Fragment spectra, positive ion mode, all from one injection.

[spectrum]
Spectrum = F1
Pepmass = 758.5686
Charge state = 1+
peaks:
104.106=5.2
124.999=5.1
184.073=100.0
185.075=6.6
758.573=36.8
[M+H]+ of PC 34:2, C42H80NO8P. tR 17.3 min.
Peak formulas, by exact mass: 104.106 C5H14NO+ | 758.573 C42H81NO8P+ (precursor)

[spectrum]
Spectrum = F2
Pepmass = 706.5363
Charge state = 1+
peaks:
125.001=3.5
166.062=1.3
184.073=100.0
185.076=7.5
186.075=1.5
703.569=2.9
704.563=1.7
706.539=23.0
Lipid: PC 30:0 (C38H76NO8P, [M+H]+). tR 17.0 min.

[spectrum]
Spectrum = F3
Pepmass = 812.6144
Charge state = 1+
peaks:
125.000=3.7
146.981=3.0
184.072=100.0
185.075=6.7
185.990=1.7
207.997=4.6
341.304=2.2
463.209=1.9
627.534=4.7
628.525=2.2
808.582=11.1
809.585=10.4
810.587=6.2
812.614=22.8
Ion C46H87NO8P+, likely [M+H]+ of C46H86NO8P; structure open. Likely class: Glycerophospholipids. tR 17.0 min.
Peak formulas, by exact mass: 627.534 C41H71O4+ | 812.614 C46H87NO8P+ (precursor)

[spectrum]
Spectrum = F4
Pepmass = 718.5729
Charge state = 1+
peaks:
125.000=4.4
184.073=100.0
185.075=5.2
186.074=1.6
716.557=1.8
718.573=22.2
Level 3: PC O-32:1 | C40H80NO7P | [M+H]+. tR 16.9 min.

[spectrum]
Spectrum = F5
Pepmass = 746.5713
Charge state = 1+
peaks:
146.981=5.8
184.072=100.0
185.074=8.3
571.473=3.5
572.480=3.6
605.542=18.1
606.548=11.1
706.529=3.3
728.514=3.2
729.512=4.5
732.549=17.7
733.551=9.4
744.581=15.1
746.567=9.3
Ion C41H81NO8P+, likely [M+H]+ of C41H80NO8P; structure open. Likely class: Glycerophospholipids. tR 16.5 min.
Peak formulas, by exact mass: 606.548 C38H72NO4+ | 732.549 C40H79NO8P+ (loss of CH2) | 746.567 C41H81NO8P+ (precursor)

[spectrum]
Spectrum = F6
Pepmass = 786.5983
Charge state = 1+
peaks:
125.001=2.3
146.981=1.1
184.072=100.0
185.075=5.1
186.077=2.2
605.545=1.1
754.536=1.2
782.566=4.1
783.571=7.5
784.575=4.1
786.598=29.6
PC 36:2, C44H84NO8P, [M+H]+; phosphatidylcholine by its class-specific fragments. tR 16.5 min.

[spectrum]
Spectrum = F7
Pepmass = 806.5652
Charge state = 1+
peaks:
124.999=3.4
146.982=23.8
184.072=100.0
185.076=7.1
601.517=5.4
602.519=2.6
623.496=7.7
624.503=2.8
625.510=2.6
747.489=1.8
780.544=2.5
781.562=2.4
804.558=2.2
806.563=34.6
Ion C46H81NO8P+, likely [M+H]+ of C46H80NO8P; structure open. Likely class: Glycerophospholipids. tR 17.0 min.
Peak formulas, by exact mass: 601.517 C39H69O4+

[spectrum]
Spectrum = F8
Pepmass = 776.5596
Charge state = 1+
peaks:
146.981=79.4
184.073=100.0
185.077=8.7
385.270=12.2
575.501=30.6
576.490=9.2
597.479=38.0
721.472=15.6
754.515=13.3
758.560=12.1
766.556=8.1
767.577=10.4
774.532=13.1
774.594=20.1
The ion is C45H79NO7P+. tR 16.9 min.
Peak formulas, by exact mass: 575.501 C37H67O4+

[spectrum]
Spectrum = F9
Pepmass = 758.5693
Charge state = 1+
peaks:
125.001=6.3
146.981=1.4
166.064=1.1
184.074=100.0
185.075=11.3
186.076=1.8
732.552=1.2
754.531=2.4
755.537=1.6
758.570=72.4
Fragments are those of a phosphatidylcholine. Mass fits PC 34:2, C42H80NO8P, as [M+H]+. tR 16.8 min.

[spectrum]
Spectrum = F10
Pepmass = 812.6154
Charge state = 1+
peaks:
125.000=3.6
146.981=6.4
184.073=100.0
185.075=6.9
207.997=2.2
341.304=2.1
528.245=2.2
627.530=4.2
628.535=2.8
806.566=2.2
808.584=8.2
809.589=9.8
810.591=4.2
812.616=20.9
Ion C46H87NO8P+, likely [M+H]+ of C46H86NO8P; structure open. tR 17.0 min.
Peak formulas, by exact mass: 627.530 C41H71O4+ | 812.616 C46H87NO8P+ (precursor)

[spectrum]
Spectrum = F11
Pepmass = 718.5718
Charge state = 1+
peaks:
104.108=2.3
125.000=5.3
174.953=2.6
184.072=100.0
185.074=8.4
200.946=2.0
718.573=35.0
[M+H]+ of PC O-32:1, C40H80NO7P (rule-based lipid annotation). tR 16.9 min.

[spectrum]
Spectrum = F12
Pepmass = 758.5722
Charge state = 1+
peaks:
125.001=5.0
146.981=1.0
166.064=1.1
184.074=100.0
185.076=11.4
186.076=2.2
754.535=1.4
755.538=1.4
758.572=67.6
phosphatidylcholine; PC 34:2; C42H80NO8P; [M+H]+. tR 16.8 min.

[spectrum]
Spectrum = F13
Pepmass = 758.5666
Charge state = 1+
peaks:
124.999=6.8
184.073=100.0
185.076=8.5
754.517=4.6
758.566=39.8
[M+H]+ of PC 34:2, C42H80NO8P. tR 17.3 min.

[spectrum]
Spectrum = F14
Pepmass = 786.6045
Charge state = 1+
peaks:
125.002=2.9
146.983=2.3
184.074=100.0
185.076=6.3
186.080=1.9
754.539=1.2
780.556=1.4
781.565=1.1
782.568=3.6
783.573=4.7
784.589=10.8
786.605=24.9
The ion is C44H85NO8P+. Likely class: Glycerophospholipids. tR 16.6 min.

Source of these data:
Sample origin: Homo sapiens
Acquired on: maXis
Clinical group: cystic fibrosis
Extract: ethyl acetate:methanol:water 2:2:1
Material: lung tissue
Dataset: Cystic Fibrosis Human lung tissue
